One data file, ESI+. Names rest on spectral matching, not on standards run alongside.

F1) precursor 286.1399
abundant: m/z 72.0810 [C4H10N+]
less abundant: m/z 118.0864 [C5H12NO2+] / 127.0868 [C6H11N2O+] / 70.0654 [C4H8N+] / 129.1025 [C6H13N2O+] / 84.0445 [C4H6NO+] / 155.0815 [C7H11N2O2+] / 169.0609 [C7H9N2O3+] / 175.1079 [C7H15N2O3+]
low abundance: m/z 141.0661 [C6H9N2O2+]
Likely formula C12H19N3O5 ([M+H]+, ion C12H20N3O5+). Likely class: Carboxylic acids and derivatives. RT = 62 s.
Candidates, with the chance of each: CC(C)C(NC(=O)CNC(=O)C1CCC(=O)N1)C(=O)O as [M+H]+ (in silico) 0.19; Glu-Gly-Val, CC(C)C(NC(=O)CNC(=O)C(N)CCC(=O)O)C(=O)O as [M+H-H2O]+ 0.05; other 0.76

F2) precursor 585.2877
abundant: m/z 127.0868 [C6H11N2O+] / 70.0654 [C4H8N+] / 155.0816 [C7H11N2O2+]
less abundant: m/z 252.1343 [C12H18N3O3+] / 169.1334 [C9H17N2O+] / 323.2081 [C16H27N4O3+] / 128.0903 / 351.2023
low abundance: m/z 84.0809 [C5H10N+] / 197.1292 [C10H17N2O2+]
Likely formula C25H40N6O10 ([M+H]+, ion C25H41N6O10+). Likely class: Polypeptides. RT = 62 s.
Candidates for C25H40N6O10 [M+H]+, with the chance of each: CC(C)C(NC(=O)C1CCCN1C(=O)C1CCCN1C(=O)CN)C(=O)NC(CO)C(=O)NC(CCC(=O)O)C(=O)O (in silico) 0.21; other 0.79

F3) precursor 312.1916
abundant: m/z 213.1235 [C10H17N2O3+ loss of C5H9NO] / 70.0654 [C4H8N+]
less abundant: m/z 197.1287 [C10H17N2O2+] / 169.1336 [C9H17N2O+] / 72.0810 [C4H10N+] / 116.0707 [C5H10NO2+] / 312.1916 [C15H26N3O4+ precursor] / 130.0653 / 214.1269
low abundance: m/z 104.0529
C15H25N3O4, [M+H]+: Val-pro-pro or an isomer (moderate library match). CC(C)C(N)C(=O)N1CCCC1C(=O)N1CCCC1C(=O)O. Belongs to Polypeptides. RT = 63 s

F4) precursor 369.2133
abundant: m/z 127.0867 [C6H11N2O+] / 70.0654 [C4H8N+]
less abundant: m/z 155.0816 [C7H11N2O2+] / 215.1391 [C10H19N2O3+]
low abundance: m/z 156.0847 / 128.0899 / 252.1346 [C12H18N3O3+]
Likely formula C17H28N4O5 ([M+H]+, ion C17H29N4O5+). Likely class: Polypeptides. RT = 65 s.
Candidates for C17H28N4O5 [M+H]+, with the chance of each: CC(C)C(NC(=O)C1CCCN1C(=O)C1CCCN1C(=O)CN)C(=O)O (in silico) 0.22; other 0.78

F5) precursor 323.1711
abundant: m/z 120.0809 [C8H10N+] / 306.1447 [C15H20N3O4+ loss of NH3] / 166.0863 [C9H12NO2+] / 113.0710 [C5H9N2O+] / 70.0654 [C4H8N+]
less abundant: m/z 289.1182 / 243.1127 [C14H15N2O2+ loss of CH8N2O2] / 115.0867 [C5H11N2O+] / 260.1392 [C14H18N3O2+ loss of CH5NO2] / 307.1485
Likely formula C15H22N4O4 ([M+H]+, ion C15H23N4O4+). Likely class: Carboxylic acids and derivatives. RT = 65 s.
Candidates for C15H22N4O4 [M+H]+, with the chance of each: NC(=O)NCCCC(N)C(=O)NC(Cc1ccccc1)C(=O)O (in silico) 0.21; other 0.79

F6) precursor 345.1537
abundant: m/z 136.0759 [C8H10NO+] / 345.1532 [C15H22N4NaO4+ precursor]
less abundant: m/z 198.0852 [C6H13N3NaO3+] / 72.0810 [C4H10N+] / 152.0795 [C5H11N3NaO+] / 328.1276 [C15H19N3NaO4+ loss of NH3] / 130.0653 [C9H8N+]
low abundance: m/z 137.0795 / 86.0964 [C5H12N+] / 143.0817 [C6H11N2O2+]
Likely formula C15H22N4O4 ([M+Na]+, ion C15H22N4NaO4+). Likely class: Carboxylic acids and derivatives. This ion alone may not settle the call. RT = 66 s

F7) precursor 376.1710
abundant: m/z 217.0818 [C8H13N2O5+] / 181.0609 [C8H9N2O3+] / 245.0767 [C9H13N2O6+]
less abundant: m/z 86.0965 [C5H12N+] / 102.0550 [C4H8NO2+] / 84.0444 [C4H6NO+] / 199.0716 [C8H11N2O4+] / 88.0393 [C3H6NO2+] / 132.1022 [C6H14NO2+] / 157.0608 [C6H9N2O3+]
Likely formula C15H25N3O8 ([M+H]+, ion C15H26N3O8+). Likely class: Polypeptides. RT = 68 s.
Candidates for C15H25N3O8 [M+H]+, with the chance of each: Asp-Glu-Leu, CC(C)CC(NC(=O)C(CCC(=O)O)NC(=O)C(N)CC(=O)O)C(=O)O 0.10; Asp-Glu-Ile, CCC(C)C(NC(=O)C(CCC(=O)O)NC(=O)C(N)CC(=O)O)C(=O)O 0.07; Glu-Asp-Ile, CCC(C)C(NC(=O)C(CC(=O)O)NC(=O)C(N)CCC(=O)O)C(=O)O 0.04; other 0.79

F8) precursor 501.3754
abundant: m/z 129.1024 [C6H13N2O+] / 84.0809 [C5H10N+]
less abundant: m/z 260.1966 [C12H26N3O3+] / 70.0654 [C4H8N+] / 86.0965 [C5H12N+]
low abundance: m/z 501.3747 [C24H49N6O5+ precursor] / 147.1129 [C6H15N2O2+] / 130.1058 / 242.1864 [C12H24N3O2+] / 130.0865 [C6H12NO2+]
Likely formula C24H48N6O5 ([M+H]+, ion C24H49N6O5+). Likely class: Polypeptides. RT = 69 s

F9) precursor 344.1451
abundant: m/z 72.0810 [C4H10N+] / 118.0863 [C5H12NO2+]
less abundant: m/z 84.0444 [C4H6NO+] / 89.0597 [C4H9O2+] / 181.0608 [C8H9N2O3+] / 70.0654 [C4H8N+] / 86.0964 [C5H12N+]
low abundance: m/z 88.0393 [C3H6NO2+] / 227.0662 [C9H11N2O5+] / 133.0860 [C6H13O3+]
Likely formula C14H21N3O7 ([M+H]+, ion C14H22N3O7+). Likely class: Carboxylic acids and derivatives. RT = 73 s.
Candidates, with the chance of each: CC(C)C(NC(=O)C(CC(=O)O)NC(=O)C1CCC(=O)N1)C(=O)O as [M+H]+ (in silico) 0.17; Glu-Asp-Val, CC(C)C(NC(=O)C(CC(=O)O)NC(=O)C(N)CCC(=O)O)C(=O)O as [M+H-H2O]+ 0.04; other 0.79

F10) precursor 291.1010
abundant: m/z 245.0954 [C10H17N2O3S+ loss of CH2O2]
less abundant: m/z 199.0903 [C9H15N2OS+ loss of C2H4O4] / 72.0811 [C4H10N+] / 158.0635 [C7H12NOS+] / 118.0863 [C5H12NO2+] / 146.0272 [C5H8NO2S+] / 100.0216 [C4H6NS+] / 291.1013 [C11H19N2O5S+ precursor] / 246.0988
low abundance: m/z 86.0965 [C5H12N+]
Likely formula C11H18N2O5S ([M+H]+, ion C11H19N2O5S+). Likely class: Carboxylic acids and derivatives. RT = 78 s.
Candidates for C11H18N2O5S [M+H]+, with the chance of each: CC(C)C(NC(=O)C1CSCC(C(=O)O)N1)C(=O)O (in silico) 0.19; other 0.81

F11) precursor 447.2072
abundant: m/z 245.0766 [C9H13N2O6+] / 217.0816 [C8H13N2O5+] / 86.0965 [C5H12N+] / 132.1021 [C6H14NO2+] / 203.1391 [C9H19N2O3+]
less abundant: m/z 102.0550 [C4H8NO2+] / 316.1136 [C12H18N3O7+] / 129.1024 [C6H13N2O+] / 84.0445 [C4H6NO+] / 157.1334 [C8H17N2O+]
Likely formula C18H30N4O9 ([M+H]+, ion C18H31N4O9+). Likely class: Polypeptides. RT = 83 s

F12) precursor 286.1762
abundant: m/z 127.0868 [C6H11N2O+] / 70.0654 [C4H8N+]
less abundant: m/z 155.0815 [C7H11N2O2+] / 229.1547 [C11H21N2O3+ loss of C2H3NO] / 86.0965 [C5H12N+] / 84.0808 [C5H10N+] / 264.8734
low abundance: m/z 129.1022 [C6H13N2O+] / 236.8783 / 100.0757 [C5H10NO+]
Likely formula C13H23N3O4 ([M+H]+, ion C13H24N3O4+). RT = 86 s.
Candidates for C13H23N3O4 [M+H]+, with the chance of each: Gly-Pro-Ile, CCC(C)C(NC(=O)C1CCCN1C(=O)CN)C(=O)O 0.15; Gly-Pro-Leu, CC(C)CC(NC(=O)C1CCCN1C(=O)CN)C(=O)O 0.10; other 0.75

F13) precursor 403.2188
abundant: m/z 201.0873 [C8H13N2O4+] / 173.0921 [C7H13N2O3+] / 203.1392 [C9H19N2O3+] / 132.1021 [C6H14NO2+]
less abundant: m/z 86.0965 [C5H12N+] / 102.0550 [C4H8NO2+] / 155.0816 [C7H11N2O2+] / 272.1246 [C11H18N3O5+] / 72.0810 [C4H10N+] / 157.1335 [C8H17N2O+]
Likely formula C17H30N4O7 ([M+H]+, ion C17H31N4O7+). Likely class: Polypeptides. RT = 87 s

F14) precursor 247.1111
abundant: m/z 88.0216 [C3H6NS+] / 86.0965 [C5H12N+] / 132.1022 [C6H14NO2+] / 201.1060 [C9H17N2OS+ loss of CH2O2]
less abundant: m/z 224.9271 / 247.1105 [C10H19N2O3S+ precursor]
low abundance: m/z 192.9111 / 144.1022 [C7H14NO2+] / 206.9170 / 133.1056
Likely formula C10H18N2O3S ([M+H]+, ion C10H19N2O3S+). Likely class: Carboxylic acids and derivatives. RT = 88 s.
Candidates for C10H18N2O3S [M+H]+, with the chance of each: 3-methyl-2-(1,3-thiazolidine-4-carbonylamino)pentanoic acid, CCC(C)C(NC(=O)C1CSCN1)C(=O)O 0.14; 4-methyl-2-(1,3-thiazolidine-4-carbonylamino)pentanoic acid, CC(C)CC(NC(=O)C1CSCN1)C(=O)O 0.05; other 0.81

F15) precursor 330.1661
abundant: m/z 106.0500 [C3H8NO3+] / 86.0965 [C5H12N+] / 197.1287 [C10H17N2O2+]
less abundant: m/z 70.0654 [C4H8N+] / 60.0448 [C2H6NO+] / 229.1546 [C11H21N2O3+] / 84.0444 [C4H6NO+]
low abundance: m/z 88.0394 [C3H6NO2+] / 312.1557 [C14H22N3O5+ loss of H2O] / 141.0661 [C6H9N2O2+]
Composition C14H24N3O6+; not identified further. Likely class: Carboxylic acids and derivatives. RT = 90 s.
Candidates, with the chance of each: Glu-Leu-Ser, CC(C)CC(NC(=O)C(N)CCC(=O)O)C(=O)NC(CO)C(=O)O as [M+H-H2O]+ 0.12; CC(C)CC(NC(=O)C1CCC(=O)N1)C(=O)NC(CO)C(=O)O as [M+H]+ (in silico) 0.07; Glu-Ile-Ser, CCC(C)C(NC(=O)C(N)CCC(=O)O)C(=O)NC(CO)C(=O)O as [M+H-H2O]+ 0.04; other 0.77

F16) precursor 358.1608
abundant: m/z 72.0810 [C4H10N+] / 118.0863 [C5H12NO2+] / 84.0445 [C4H6NO+]
less abundant: m/z 70.0654 [C4H8N+] / 241.0818 [C10H13N2O5+] / 132.1023 [C6H14NO2+] / 195.0767 [C9H11N2O3+] / 86.0965 [C5H12N+] / 213.0874 [C9H13N2O4+] / 143.1183 [C7H15N2O+]
Composition C15H24N3O7+; not identified further. RT = 90 s

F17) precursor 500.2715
abundant: m/z 129.1024 [C6H13N2O+]
less abundant: m/z 240.1341 [C11H18N3O3+] / 84.0809 [C5H10N+] / 222.1238 [C11H16N3O2+] / 243.1342 [C11H19N2O4+] / 369.1770 [C16H25N4O6+] / 197.1289 [C10H17N2O2+] / 195.1131 [C10H15N2O2+] / 500.2728 [C22H38N5O8+ precursor] / 351.1665 [C16H23N4O5+]
Composition C22H38N5O8+; not identified further. Likely class: Polypeptides. RT = 92 s

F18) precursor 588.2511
abundant: m/z 70.0654 [C4H8N+] / 227.1025 [C10H15N2O4+]
less abundant: m/z 344.1814 [C15H26N3O6+] / 199.1080 [C9H15N2O3+] / 229.1182 [C10H17N2O4+]
low abundance: m/z 183.1130 [C9H15N2O2+] / 245.0765 [C9H13N2O6+] / 181.0610 [C8H9N2O3+] / 345.1849 / 227.0655 [C9H11N2O5+]
Likely formula C24H37N5O12 ([M+H]+, ion C24H38N5O12+). Likely class: Polypeptides. RT = 96 s.
Candidates for C24H37N5O12 [M+H]+, with the chance of each: CC(C)C(NC(=O)C(CCC(=O)O)NC(=O)C1CCCN1C(=O)C(CC(=O)O)NC(=O)C(N)CCC(=O)O)C(=O)O (in silico) 0.17; other 0.83

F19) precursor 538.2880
abundant: m/z 84.0809 [C5H10N+]
less abundant: m/z 129.1024 [C6H13N2O+] / 86.0964 [C5H12N+] / 226.1186 [C10H16N3O3+]
low abundance: m/z 101.1073 [C5H13N2+] / 244.1283 / 201.1237 [C9H17N2O3+] / 538.2875 [C25H40N5O8+ precursor] / 227.1030 [C10H15N2O4+] / 209.0926 [C10H13N2O3+]
Likely formula C25H39N5O8 ([M+H]+, ion C25H40N5O8+). Likely class: Polypeptides. RT = 97 s.
Candidates for C25H39N5O8 [M+H]+, with the chance of each: CC(C)CC(NC(=O)C(CC(=O)O)NC(=O)C(N)CCCCN)C(=O)NC(Cc1ccc(O)cc1)C(=O)O (in silico) 0.17; CCC(C)C(NC(=O)C(CC(=O)O)NC(=O)C(N)CCCCN)C(=O)NC(Cc1ccc(O)cc1)C(=O)O (in silico) 0.04; other 0.79

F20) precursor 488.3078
abundant: m/z 86.0965 [C5H12N+] / 129.1024 [C6H13N2O+]
less abundant: m/z 201.1238 [C9H17N2O3+] / 147.1129 [C6H15N2O2+] / 84.0808 [C5H10N+] / 229.1184 [C10H17N2O4+] / 130.0868 [C6H12NO2+] / 488.3087 [C22H42N5O7+ precursor] / 260.1610 [C11H22N3O4+] / 72.0811 [C4H10N+]
Likely formula C22H41N5O7 ([M+H]+, ion C22H42N5O7+). RT = 97 s

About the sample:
Organism or sample type: Homo sapiens
Instrument: Q Exactive
Preparation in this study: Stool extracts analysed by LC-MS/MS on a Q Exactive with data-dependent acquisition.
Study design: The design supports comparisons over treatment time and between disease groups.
Material: feces
Time: week 6
Clinical group: Crohn's disease
Project: Untargeted Metabolomics Samples UCSD
Accession: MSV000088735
